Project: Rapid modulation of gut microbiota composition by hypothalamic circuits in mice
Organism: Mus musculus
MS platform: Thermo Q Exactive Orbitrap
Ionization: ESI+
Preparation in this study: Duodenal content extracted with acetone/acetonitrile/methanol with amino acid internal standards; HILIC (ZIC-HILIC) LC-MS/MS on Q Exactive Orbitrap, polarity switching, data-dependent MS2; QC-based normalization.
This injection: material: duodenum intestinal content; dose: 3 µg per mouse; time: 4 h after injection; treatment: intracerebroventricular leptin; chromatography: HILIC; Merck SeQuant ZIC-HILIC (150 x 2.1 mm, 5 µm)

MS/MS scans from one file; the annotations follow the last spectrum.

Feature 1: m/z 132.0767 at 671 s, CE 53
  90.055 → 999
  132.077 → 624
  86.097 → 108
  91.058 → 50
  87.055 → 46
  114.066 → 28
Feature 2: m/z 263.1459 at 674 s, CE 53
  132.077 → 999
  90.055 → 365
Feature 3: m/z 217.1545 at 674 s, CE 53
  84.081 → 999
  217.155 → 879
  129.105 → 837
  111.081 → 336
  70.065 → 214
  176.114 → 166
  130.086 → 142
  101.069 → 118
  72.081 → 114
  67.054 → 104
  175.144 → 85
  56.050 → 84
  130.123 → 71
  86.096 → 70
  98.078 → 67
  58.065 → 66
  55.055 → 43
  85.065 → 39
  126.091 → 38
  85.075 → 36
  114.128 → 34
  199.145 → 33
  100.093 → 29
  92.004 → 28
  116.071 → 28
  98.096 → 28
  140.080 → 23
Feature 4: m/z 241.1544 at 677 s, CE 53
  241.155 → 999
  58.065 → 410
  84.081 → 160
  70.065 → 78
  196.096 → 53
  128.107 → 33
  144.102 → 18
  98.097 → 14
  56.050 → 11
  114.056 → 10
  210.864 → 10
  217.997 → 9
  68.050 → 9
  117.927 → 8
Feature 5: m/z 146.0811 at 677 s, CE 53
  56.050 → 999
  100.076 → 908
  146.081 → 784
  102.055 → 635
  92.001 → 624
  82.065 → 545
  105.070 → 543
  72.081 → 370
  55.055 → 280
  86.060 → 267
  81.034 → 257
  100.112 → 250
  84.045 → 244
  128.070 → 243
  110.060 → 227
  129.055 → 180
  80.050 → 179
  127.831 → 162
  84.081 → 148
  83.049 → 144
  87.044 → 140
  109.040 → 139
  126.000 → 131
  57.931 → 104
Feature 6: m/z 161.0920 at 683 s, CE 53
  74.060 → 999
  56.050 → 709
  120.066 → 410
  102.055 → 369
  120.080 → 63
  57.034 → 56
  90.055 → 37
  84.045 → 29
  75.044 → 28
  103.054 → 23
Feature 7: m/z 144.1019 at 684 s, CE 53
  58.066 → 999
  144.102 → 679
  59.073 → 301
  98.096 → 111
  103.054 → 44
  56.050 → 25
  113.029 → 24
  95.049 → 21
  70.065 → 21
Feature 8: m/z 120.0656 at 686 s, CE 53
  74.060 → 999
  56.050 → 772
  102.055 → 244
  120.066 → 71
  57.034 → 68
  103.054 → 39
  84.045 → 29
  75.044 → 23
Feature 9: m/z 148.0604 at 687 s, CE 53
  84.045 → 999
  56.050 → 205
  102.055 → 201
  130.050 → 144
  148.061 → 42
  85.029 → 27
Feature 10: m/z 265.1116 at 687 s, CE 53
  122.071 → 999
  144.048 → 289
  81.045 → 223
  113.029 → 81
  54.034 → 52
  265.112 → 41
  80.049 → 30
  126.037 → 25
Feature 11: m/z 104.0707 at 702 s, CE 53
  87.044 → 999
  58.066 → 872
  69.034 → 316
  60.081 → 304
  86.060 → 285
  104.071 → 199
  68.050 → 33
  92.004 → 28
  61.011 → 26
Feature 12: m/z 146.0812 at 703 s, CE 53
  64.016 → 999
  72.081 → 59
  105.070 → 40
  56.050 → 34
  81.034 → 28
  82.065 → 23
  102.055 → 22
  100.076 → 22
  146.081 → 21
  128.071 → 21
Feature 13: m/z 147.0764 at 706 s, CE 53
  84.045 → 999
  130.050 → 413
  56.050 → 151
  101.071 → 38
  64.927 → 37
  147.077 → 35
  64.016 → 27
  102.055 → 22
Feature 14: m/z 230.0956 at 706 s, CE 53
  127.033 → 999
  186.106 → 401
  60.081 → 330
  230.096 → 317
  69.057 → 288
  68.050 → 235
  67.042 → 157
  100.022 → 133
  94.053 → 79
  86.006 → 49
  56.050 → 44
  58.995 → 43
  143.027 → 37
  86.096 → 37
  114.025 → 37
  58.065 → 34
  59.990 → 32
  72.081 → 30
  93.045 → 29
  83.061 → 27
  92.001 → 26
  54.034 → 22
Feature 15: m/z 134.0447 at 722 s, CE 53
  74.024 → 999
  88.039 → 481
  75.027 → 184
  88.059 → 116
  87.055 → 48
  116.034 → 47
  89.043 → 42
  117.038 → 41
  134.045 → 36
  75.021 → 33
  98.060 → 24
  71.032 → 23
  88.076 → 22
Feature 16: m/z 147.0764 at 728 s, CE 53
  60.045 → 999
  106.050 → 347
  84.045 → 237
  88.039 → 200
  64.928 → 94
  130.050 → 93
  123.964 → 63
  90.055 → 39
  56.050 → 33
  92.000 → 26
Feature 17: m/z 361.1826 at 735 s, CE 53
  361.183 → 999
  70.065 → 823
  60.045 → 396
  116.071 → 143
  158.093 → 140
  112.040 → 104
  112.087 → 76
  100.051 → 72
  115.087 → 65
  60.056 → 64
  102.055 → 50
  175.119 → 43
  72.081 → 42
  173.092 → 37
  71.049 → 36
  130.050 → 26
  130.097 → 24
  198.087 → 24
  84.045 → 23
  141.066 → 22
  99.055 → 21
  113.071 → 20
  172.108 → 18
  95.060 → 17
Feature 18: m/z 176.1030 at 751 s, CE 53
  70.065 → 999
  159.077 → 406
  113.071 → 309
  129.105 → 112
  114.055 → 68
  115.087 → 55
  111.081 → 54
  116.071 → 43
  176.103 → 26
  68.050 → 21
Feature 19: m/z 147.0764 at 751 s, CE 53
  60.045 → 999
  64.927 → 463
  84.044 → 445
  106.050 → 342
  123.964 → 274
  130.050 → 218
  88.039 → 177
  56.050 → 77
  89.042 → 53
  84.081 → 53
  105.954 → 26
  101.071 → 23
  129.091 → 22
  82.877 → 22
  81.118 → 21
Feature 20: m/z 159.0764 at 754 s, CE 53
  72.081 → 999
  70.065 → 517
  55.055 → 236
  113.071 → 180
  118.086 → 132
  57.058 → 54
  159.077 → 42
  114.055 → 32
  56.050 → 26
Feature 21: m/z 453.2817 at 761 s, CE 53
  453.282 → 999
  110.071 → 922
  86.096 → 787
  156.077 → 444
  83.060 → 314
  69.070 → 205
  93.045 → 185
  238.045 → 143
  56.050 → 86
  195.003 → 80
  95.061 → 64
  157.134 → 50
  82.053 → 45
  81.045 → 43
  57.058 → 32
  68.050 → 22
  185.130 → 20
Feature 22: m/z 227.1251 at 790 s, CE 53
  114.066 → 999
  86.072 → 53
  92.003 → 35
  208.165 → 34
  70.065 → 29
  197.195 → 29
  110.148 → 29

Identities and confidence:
1 (132.0767): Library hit: Creatine; C4H9N3O2; [M+H]+; CN(CC(=O)O)C(=N)N. Belongs to Organic acids and derivatives > Carboxylic acids and derivatives.
Peak formulas, by exact mass: 87.055: C3H7N2O+ loss of CH3NO; 90.055: C3H8NO2+ loss of CH2N2; 114.066: C4H8N3O+ loss of H2O; 132.077: precursor
2 (263.1459): Ion formula C8H19N6O4+; adduct and structure open. Class: Carboxylic acids and derivatives.
Peak formulas, by exact mass: 90.055: C3H8NO2+; 132.077: C4H10N3O2+
3 (217.1545): Likely formula C10H20N2O3 ([M+H]+, ion C10H21N2O3+). Class: Carboxylic acids and derivatives.
Peak formulas, by exact mass: 55.055: C4H7+; 56.050: C3H6N+; 58.065: C3H8N+; 67.054: C5H7+; 70.065: C4H8N+; 72.081: C4H10N+; 84.081: C5H10N+; 86.096: C5H12N+; 111.081: C7H11O+; 130.086: C6H12NO2+ loss of C4H9NO; 130.123: C7H16NO+ loss of C3H5NO2; 175.144: C8H19N2O2+ loss of C2H2O; 217.155: precursor
Ranked candidates for C10H20N2O3 [M+H]+: N2-acetyl,N6,N6-dimethyllysine, CC(=O)NC(CCCCN(C)C)C(=O)O (0.48); something else (0.52)
4 (241.1544): Ion formula C12H21N2O3+; adduct and structure open. Class: Carboxylic acids and derivatives.
Peak formulas, by exact mass: 58.065: C3H8N+; 70.065: C4H8N+; 84.081: C5H10N+; 128.107: C7H14NO+; 144.102: C7H14NO2+ loss of C5H7NO; 196.096: C10H14NO3+ loss of C2H7N; 241.155: precursor
Ranked candidates: N,N-dimethyl-prolyl-proline, C[N+]1(C)CCCC1C(=O)N1CCCC1C(=O)O as [M]+ (0.30); CN(C)CCC=CC(=O)N1CCCC1C(=O)O as [M+H]+ (in silico) (0.03); something else (0.67)
5 (146.0811): Likely formula C6H11NO3 ([M+H]+, ion C6H12NO3+).
Peak formulas, by exact mass: 55.055: C4H7+ loss of C2H5NO3; 56.050: C3H6N+ loss of C3H6O3; 72.081: C4H10N+ loss of C2H2O3; 80.050: C5H6N+ loss of CH6O3; 81.034: C5H5O+ loss of CH7NO2; 82.065: C5H8N+ loss of CH2O2 + H2O; 83.049: C5H7O+ loss of CH5NO2; 84.045: C4H6NO+ loss of C2H6O2; 84.081: C5H10N+ loss of CH2O3; 86.060: C4H8NO+ loss of C2H4O2; 87.044: C4H7O2+ loss of C2H5NO; 100.076: C5H10NO+ loss of CH2O2; 102.055: C4H8NO2+ loss of C2H4O; 110.060: C6H8NO+ loss of 2 H2O; 128.070: C6H10NO2+ loss of H2O; 129.055: C6H9O3+ loss of NH3; 146.081: precursor
Ranked candidates for C6H11NO3 [M+H]+: 2-amino-5-hydroxyhex-5-enoic acid, C=C(O)CCC(N)C(=O)O (0.13); 4-amino-5-hydroxyhex-5-enoic acid, C=C(O)C(N)CCC(=O)O (0.06); 2-(ethylideneamino)-3-hydroxybutanoic acid, CC=NC(C(=O)O)C(C)O (0.05); 2-amino-3-methyl-5-oxopentanoic acid, CC(CC=O)C(N)C(=O)O (0.04); something else (0.72)
6 (161.0920): Ion formula C6H13N2O3+; adduct and structure open. Class: Carboxylic acids and derivatives.
Peak formulas, by exact mass: 56.050: C3H6N+; 57.034: C3H5O+; 74.060: C3H8NO+ loss of C3H5NO2; 102.055: C4H8NO2+ loss of C2H5NO; 120.066: C4H10NO3+ loss of C2H3N
7 (144.1019): Ion formula C7H14NO2+; adduct and structure open.
Peak formulas, by exact mass: 58.066: C3H8N+ loss of C4H6O2; 98.096: C6H12N+ loss of CH2O2; 144.102: precursor
8 (120.0656): Ion formula C4H10NO3+; adduct and structure open. Class: Carboxylic acids and derivatives.
Peak formulas, by exact mass: 56.050: C3H6N+ loss of CH2O2 + H2O; 57.034: C3H5O+ loss of CH5NO2; 74.060: C3H8NO+ loss of CH2O2; 102.055: C4H8NO2+ loss of H2O; 120.066: precursor
9 (148.0604): [M+H]+ of C5H9NO4: glutamic acid, NC(CCC(=O)O)C(=O)O. Class: Carboxylic acids and derivatives.
Peak formulas, by exact mass: 56.050: C3H6N+ loss of C2H4O4; 84.045: C4H6NO+ loss of CH2O2 + H2O; 102.055: C4H8NO2+ loss of CH2O2; 130.050: C5H8NO3+ loss of H2O; 148.061: precursor
Ranked candidates for C5H9NO4 [M+H]+: glutamic acid, NC(CCC(=O)O)C(=O)O (0.93); something else (0.07)
10 (265.1116): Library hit: Thiamine; C12H17N4OS; [M]+; Cc1ncc(C[n+]2csc(CCO)c2C)c(=N)[nH]1. Belongs to Organoheterocyclic compounds > Diazines.
Peak formulas, by exact mass: 54.034: C3H4N+; 80.049: C5H6N+; 81.045: C4H5N2+; 122.071: C6H8N3+; 126.037: C6H8NS+; 144.048: C6H10NOS+; 265.112: precursor
11 (104.0707): Likely formula C4H9NO2 ([M+H]+, ion C4H10NO2+).
Peak formulas, by exact mass: 58.066: C3H8N+ loss of CH2O2; 60.081: C3H10N+ loss of CO2; 69.034: C4H5O+ loss of H2O + NH3; 86.060: C4H8NO+ loss of H2O; 87.044: C4H7O2+ loss of NH3; 104.071: precursor
12 (146.0812): Ion formula C6H12NO3+; adduct and structure open.
Peak formulas, by exact mass: 72.081: C4H10N+ loss of C2H2O3; 146.081: precursor
13 (147.0764): [M+H]+, C5H10N2O3, NC(=O)CCC(N)C(=O)O, Glutamine [level 2]. Belongs to Organic acids and derivatives > Carboxylic acids and derivatives.
Peak formulas, by exact mass: 56.050: C3H6N+ loss of C2H5NO3; 84.045: C4H6NO+ loss of CH5NO2; 101.071: C4H9N2O+ loss of CH2O2; 102.055: C4H8NO2+ loss of CH3NO; 130.050: C5H8NO3+ loss of NH3; 147.077: precursor
14 (230.0956): C9H16N3O2S, seen as [M]+. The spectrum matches Ergothioneine, C[N+](C)(C)C(Cc1c[nH]c(=S)[nH]1)C(=O)O (MSI level 2). Class: Carboxylic acids and derivatives.
Peak formulas, by exact mass: 56.050: C3H6N+; 58.065: C3H8N+; 58.995: C2H3S+; 59.990: CH2NS+; 60.081: C3H10N+ protonated trimethylamine; 68.050: C4H6N+; 83.061: C4H7N2+; 86.006: C3H4NS+; 93.045: C5H5N2+; 100.022: C4H6NS+; 127.033: C5H7N2S+; 143.027: C5H7N2OS+ loss of C4H9NO; 186.106: C8H16N3S+ loss of CO2; 230.096: precursor
15 (134.0447): [M+H]+ of C4H7NO4: Aspartic acid, NC(CC(=O)O)C(=O)O. Class: Carboxylic acids and derivatives.
Peak formulas, by exact mass: 74.024: C2H4NO2+ loss of C2H4O2; 88.039: C3H6NO2+ loss of CH2O2; 116.034: C4H6NO3+ loss of H2O; 134.045: precursor
Ranked candidates for C4H7NO4 [M+H]+: Aspartic acid, NC(CC(=O)O)C(=O)O (1.00); something else (0.00)
16 (147.0764): Ion formula C5H11N2O3+; adduct and structure open. Class: Carboxylic acids and derivatives.
Peak formulas, by exact mass: 60.045: C2H6NO+ loss of C3H5NO2; 84.045: C4H6NO+ loss of CH5NO2; 88.039: C3H6NO2+ loss of C2H5NO; 106.050: C3H8NO3+ loss of C2H3N; 130.050: C5H8NO3+ loss of NH3
17 (361.1826): Likely formula C13H24N6O6 ([M+H]+, ion C13H25N6O6+). Class: Polypeptides.
Peak formulas, by exact mass: 60.045: C2H6NO+; 70.065: C4H8N+; 71.049: C4H7O+; 72.081: C4H10N+; 100.051: C3H6N3O+; 102.055: C4H8NO2+; 112.040: C5H6NO2+; 112.087: C5H10N3+; 115.087: C5H11N2O+; 116.071: C5H10NO2+; 158.093: C6H12N3O2+; 173.092: C7H13N2O3+; 175.119: C6H15N4O2+; 361.183: precursor
18 (176.1030): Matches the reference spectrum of Citrulline. Formula C6H13N3O3, ion [M+H]+, structure NC(=O)NCCCC(N)C(=O)O. Compound class: Carboxylic acids and derivatives.
Peak formulas, by exact mass: 70.065: C4H8N+; 113.071: C5H9N2O+ loss of CH5NO2; 114.055: C5H8NO2+ loss of CH6N2O; 115.087: C5H11N2O+ loss of CH3NO2; 116.071: C5H10NO2+ loss of CH4N2O; 159.077: C6H11N2O3+ loss of NH3; 176.103: precursor
19 (147.0764): Ion formula C5H11N2O3+; adduct and structure open. Class: Carboxylic acids and derivatives.
Peak formulas, by exact mass: 56.050: C3H6N+ loss of C2H5NO3; 60.045: C2H6NO+ loss of C3H5NO2; 84.044: C4H6NO+ loss of CH5NO2; 88.039: C3H6NO2+ loss of C2H5NO; 106.050: C3H8NO3+ loss of C2H3N; 130.050: C5H8NO3+ loss of NH3
20 (159.0764): Ion formula C6H11N2O3+; adduct and structure open.
Peak formulas, by exact mass: 55.055: C4H7+; 70.065: C4H8N+ loss of C2H3NO3; 72.081: C4H10N+ loss of C2HNO3; 113.071: C5H9N2O+ loss of CH2O2; 159.077: precursor
21 (453.2817): Ion formula C21H37N6O5+; adduct and structure open. Class: Polypeptides.
Peak formulas, by exact mass: 56.050: C3H6N+; 69.070: C5H9+; 81.045: C4H5N2+; 83.060: C4H7N2+; 86.096: C5H12N+; 93.045: C5H5N2+; 95.061: C5H7N2+; 110.071: C5H8N3+; 156.077: C6H10N3O2+; 157.134: C8H17N2O+; 238.045: C9H8N3O5+; 453.282: precursor
22 (227.1251): Ion formula C8H15N6O2+; adduct and structure open.
Peak formulas, by exact mass: 86.072: C3H8N3+; 114.066: C4H8N3O+
